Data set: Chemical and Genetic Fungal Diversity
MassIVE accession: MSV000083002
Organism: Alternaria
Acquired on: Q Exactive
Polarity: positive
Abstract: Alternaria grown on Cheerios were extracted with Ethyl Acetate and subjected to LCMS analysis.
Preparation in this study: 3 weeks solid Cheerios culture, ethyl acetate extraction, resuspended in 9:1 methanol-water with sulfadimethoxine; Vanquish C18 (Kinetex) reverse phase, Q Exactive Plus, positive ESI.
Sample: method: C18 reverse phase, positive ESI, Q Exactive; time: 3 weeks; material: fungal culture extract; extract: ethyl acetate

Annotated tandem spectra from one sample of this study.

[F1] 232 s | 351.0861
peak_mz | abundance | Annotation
351.0865 | 1.00 | C20H15O6+ precursor
323.0914 | 0.50 | C19H15O5+
319.0602 | 0.40 | C19H11O5+
287.0340 | 0.20 | 
291.0652 | 0.13 | C18H11O4+
308.0679 | 0.09 | C18H12O5+•
279.0655 | 0.09 | C17H11O4+
324.0947 | 0.07 | 
290.0575 | 0.05 | C18H10O4+•
320.0631 | 0.05 | 
288.0398 | 0.05 | 
262.0629 | 0.04 | 
259.0393 | 0.04 | 
304.0365 | 0.04 | 
276.0419 | 0.04 | 
333.0759 | 0.03 | C20H13O5+
263.0699 | 0.03 | C17H11O3+
129.0547 | 0.03 | 
292.0709 | 0.02 | 
336.0624 | 0.02 | 
195.1018 | 0.02 | 
280.0707 | 0.02 | 
318.0527 | 0.02 | 
330.0096 | 0.02 | 
305.0429 | 0.02 | 
309.0725 | 0.01 | 
243.0653 | 0.01 | 
Composition C20H15O6+; not identified further. Estimated probability 0.95.

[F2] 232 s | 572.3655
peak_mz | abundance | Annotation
181.1337 | 1.00 | C10H17N2O+
209.1286 | 0.64 | C11H17N2O2+
86.0965 | 0.34 | C5H12N+
340.2230 | 0.32 | C17H30N3O4+
153.1387 | 0.11 | C9H17N2+
187.1442 | 0.09 | C9H19N2O2+
554.3546 | 0.09 | C27H48N5O7+
310.1762 | 0.08 | C15H24N3O4+
182.1372 | 0.06 | 
215.1391 | 0.06 | C10H19N2O3+
142.1228 | 0.05 | C8H16NO+
282.1813 | 0.05 | C14H24N3O3+
210.1320 | 0.04 | 
68.0494 | 0.04 | C4H6N+
197.0922 | 0.03 | 
341.2262 | 0.03 | 
152.1070 | 0.03 | 
423.2605 | 0.02 | 
132.1021 | 0.02 | 
322.2128 | 0.02 | 
197.1288 | 0.02 | 
86.0601 | 0.02 | 
292.1656 | 0.02 | 
70.0653 | 0.02 | 
Likely formula C27H49N5O8 ([M+H]+, ion C27H50N5O8+). Class: Carboxylic acids and derivatives. Estimated probability 0.91.

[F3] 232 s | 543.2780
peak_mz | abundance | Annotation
483.2567 | 1.00 | C23H40NaO9+
543.2783 | 0.99 | C25H44NaO11+ precursor
353.1934 | 0.19 | C17H30NaO6+
484.2600 | 0.14 | 
465.2460 | 0.12 | C23H38NaO8+
195.0993 | 0.06 | C9H16NaO3+
273.1311 | 0.04 | 
153.0524 | 0.03 | 
163.0728 | 0.03 | 
111.0419 | 0.02 | 
177.0885 | 0.02 | 
207.0989 | 0.02 | 
239.1253 | 0.02 | 
Likely formula C25H44O11 ([M+Na]+, ion C25H44NaO11+). Class: Prenol lipids. Estimated probability 0.99.

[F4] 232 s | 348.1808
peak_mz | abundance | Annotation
348.1803 | 1.00 | C19H26NO5+ precursor
182.0449 | 0.78 | C8H8NO4+
330.1704 | 0.49 | C19H24NO4+
163.0728 | 0.17 | 
329.2114 | 0.11 | 
189.1638 | 0.09 | C14H21+
133.1013 | 0.09 | C10H13+
154.0500 | 0.09 | C7H8NO3+
107.0856 | 0.08 | C8H11+
140.0343 | 0.07 | C6H6NO3+
112.0393 | 0.07 | C5H6NO2+
123.0441 | 0.06 | C7H7O2+
177.0885 | 0.06 | 
121.1013 | 0.06 | C9H13+
147.1169 | 0.06 | C11H15+
331.1732 | 0.05 | 
109.1013 | 0.05 | C8H13+
141.0547 | 0.05 | C7H9O3+
119.0857 | 0.05 | C9H11+
261.0394 | 0.05 | 
330.2119 | 0.05 | 
95.0492 | 0.05 | C6H7O+
239.1251 | 0.04 | 
105.0699 | 0.04 | C8H9+
266.1024 | 0.04 | C13H16NO5+
302.1752 | 0.04 | C18H24NO3+
164.0342 | 0.04 | C8H6NO3+
207.0991 | 0.04 | 
Likely formula C19H25NO5 ([M+H]+, ion C19H26NO5+). Estimated probability 0.94.

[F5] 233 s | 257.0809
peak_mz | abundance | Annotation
257.0808 | 1.00 | C15H13O4+ precursor
229.0860 | 0.17 | C14H13O3+
239.0703 | 0.11 | C15H11O3+
211.0754 | 0.10 | C14H11O2+
201.0911 | 0.09 | C13H13O2+
197.0598 | 0.06 | C13H9O2+
198.0676 | 0.05 | C13H10O2+•
169.0648 | 0.05 | 
225.0547 | 0.04 | C14H9O3+
215.0702 | 0.03 | 
242.0574 | 0.03 | C14H10O4+•
214.0625 | 0.03 | C13H10O3+•
243.0651 | 0.03 | 
183.0806 | 0.03 | C13H11O+
187.0754 | 0.02 | C12H11O2+
171.0805 | 0.02 | 
195.0808 | 0.01 | 
230.0891 | 0.01 | 
213.0912 | 0.01 | 
180.0569 | 0.01 | 
203.0706 | 0.01 | 
240.0736 | 0.01 | 
186.0679 | 0.01 | 
157.0647 | 0.01 | 
196.0518 | 0.01 | 
212.0793 | 0.01 | 
181.0647 | 0.01 | 
171.0439 | 0.01 | 
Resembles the [M+H]+ spectrum of (R)Semivioxanthin (COc1cc(O)c2c(O)c3c(cc2c1)CC(C)OC3=O, m/z 275.0914); the precursor differs by -H2O. Ion formula C15H13O4+. Treat the relationship as a lead only.

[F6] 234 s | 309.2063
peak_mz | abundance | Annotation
125.0962 | 1.00 | C8H13O+
291.1953 | 0.46 | C18H27O3+
309.2058 | 0.41 | C18H29O4+ precursor
273.1848 | 0.37 | C18H25O2+
81.0699 | 0.36 | C6H9+
107.0856 | 0.29 | C8H11+
69.0700 | 0.26 | C5H9+
95.0856 | 0.23 | C7H11+
109.0649 | 0.20 | C7H9O+
123.0805 | 0.20 | C8H11O+
133.1013 | 0.19 | C10H13+
219.1379 | 0.18 | C14H19O2+
250.1777 | 0.17 | 
241.0864 | 0.17 | 
93.0700 | 0.16 | C7H9+
181.0497 | 0.14 | C9H9O4+
255.1745 | 0.14 | C18H23O+
131.0856 | 0.14 | C10H11+
159.1171 | 0.13 | C12H15+
145.1012 | 0.13 | C11H13+
161.0961 | 0.12 | C11H13O+
121.1013 | 0.12 | C9H13+
119.0855 | 0.12 | C9H11+
105.0700 | 0.12 | C8H9+
83.0492 | 0.11 | C5H7O+
67.0544 | 0.11 | C5H7+
95.0492 | 0.10 | C6H7O+
79.0543 | 0.10 | C6H7+
Composition C18H29O4+; not identified further. Estimated probability 1.00.

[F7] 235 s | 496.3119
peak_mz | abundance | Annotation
219.1745 | 1.00 | C15H23O+
121.1013 | 0.74 | C9H13+
69.0700 | 0.27 | C5H9+
201.1639 | 0.24 | C15H21+
111.1169 | 0.24 | C8H15+
135.0806 | 0.19 | C9H11O+
55.0546 | 0.18 | C4H7+
151.1119 | 0.17 | C10H15O+
139.1118 | 0.16 | C9H15O+
237.1848 | 0.16 | C15H25O2+
161.1326 | 0.15 | C12H17+
145.1013 | 0.15 | C11H13+
159.1169 | 0.13 | C12H15+
163.1117 | 0.12 | C11H15O+
95.0856 | 0.12 | C7H11+
109.1012 | 0.12 | C8H13+
135.1168 | 0.12 | C10H15+
191.1796 | 0.11 | C14H23+
220.1779 | 0.10 | 
107.0855 | 0.10 | C8H11+
119.0855 | 0.10 | C9H11+
81.0699 | 0.09 | C6H9+
177.1639 | 0.09 | C13H21+
133.1013 | 0.08 | C10H13+
93.0699 | 0.08 | C7H9+
147.0652 | 0.08 | C6H11O4+
149.0963 | 0.07 | C10H13O+
69.0336 | 0.07 | C4H5O+
Likely formula C23H42O10 ([M+NH4]+, ion C23H46NO10+). Class: Prenol lipids. Estimated probability 0.99.

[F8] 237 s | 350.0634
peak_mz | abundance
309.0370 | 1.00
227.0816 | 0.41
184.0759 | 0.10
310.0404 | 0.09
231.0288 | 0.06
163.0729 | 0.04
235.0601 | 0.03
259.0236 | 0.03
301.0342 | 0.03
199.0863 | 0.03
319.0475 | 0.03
No annotation.

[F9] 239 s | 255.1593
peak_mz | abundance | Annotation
237.1489 | 1.00 | C14H21O3+
135.1169 | 0.65 | C10H15+
93.0699 | 0.44 | C7H9+
107.0856 | 0.42 | C8H11+
121.1013 | 0.40 | C9H13+
255.1629 | 0.39 | 
95.0856 | 0.38 | C7H11+
81.0700 | 0.38 | C6H9+
153.1274 | 0.35 | C10H17O+
109.1013 | 0.32 | C8H13+
83.0492 | 0.31 | C5H7O+
69.0700 | 0.31 | C5H9+
227.1276 | 0.29 | C12H19O4+
163.0730 | 0.28 | 
133.1013 | 0.27 | C10H13+
159.1168 | 0.27 | C12H15+
181.1223 | 0.24 | C11H17O2+
219.1384 | 0.23 | C14H19O2+
67.0544 | 0.23 | C5H7+
195.1019 | 0.22 | C11H15O3+
97.0649 | 0.22 | C6H9O+
72.0809 | 0.20 | 
177.1274 | 0.20 | C12H17O+
228.1021 | 0.19 | 
191.1431 | 0.19 | C13H19O+
119.0857 | 0.19 | C9H11+
79.0543 | 0.19 | C6H7+
142.0864 | 0.18 | 
The ion is best explained as C14H23O4+.

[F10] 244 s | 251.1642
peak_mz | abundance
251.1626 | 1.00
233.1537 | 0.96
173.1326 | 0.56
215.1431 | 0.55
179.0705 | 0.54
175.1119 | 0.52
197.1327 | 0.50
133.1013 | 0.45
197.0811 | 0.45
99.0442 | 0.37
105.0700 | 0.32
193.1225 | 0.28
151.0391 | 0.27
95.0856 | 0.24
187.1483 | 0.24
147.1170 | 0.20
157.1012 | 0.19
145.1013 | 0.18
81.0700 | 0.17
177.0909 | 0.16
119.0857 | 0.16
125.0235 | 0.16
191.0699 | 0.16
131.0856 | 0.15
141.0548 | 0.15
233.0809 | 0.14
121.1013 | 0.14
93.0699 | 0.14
No confident match or formula.

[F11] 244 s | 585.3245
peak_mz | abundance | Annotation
525.3041 | 1.00 | C26H46NaO9+
585.3250 | 0.88 | C28H50NaO11+ precursor
353.1934 | 0.32 | C17H30NaO6+
526.3075 | 0.17 | 
195.0993 | 0.08 | C9H16NaO3+
507.2930 | 0.04 | 
354.1972 | 0.03 | 
273.1312 | 0.03 | 
455.2247 | 0.02 | 
425.2137 | 0.02 | 
165.0887 | 0.02 | 
Likely formula C28H50O11 ([M+Na]+, ion C28H50NaO11+). Estimated probability 0.99.

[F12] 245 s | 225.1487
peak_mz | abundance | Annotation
225.1485 | 1.00 | C13H21O3+ precursor
181.1224 | 0.16 | C11H17O2+
57.0702 | 0.10 | C4H9+
141.0547 | 0.07 | C7H9O3+
207.1381 | 0.05 | C13H19O2+
85.0648 | 0.01 | C5H9O+
152.0832 | 0.01 | 
183.0652 | 0.01 | 
125.0598 | 0.01 | C7H9O2+
182.1261 | 0.01 | 
184.0963 | 0.01 | 
182.0898 | 0.01 | 
163.0728 | 0.01 | 
Composition C13H21O3+; not identified further. Estimated probability 0.98.
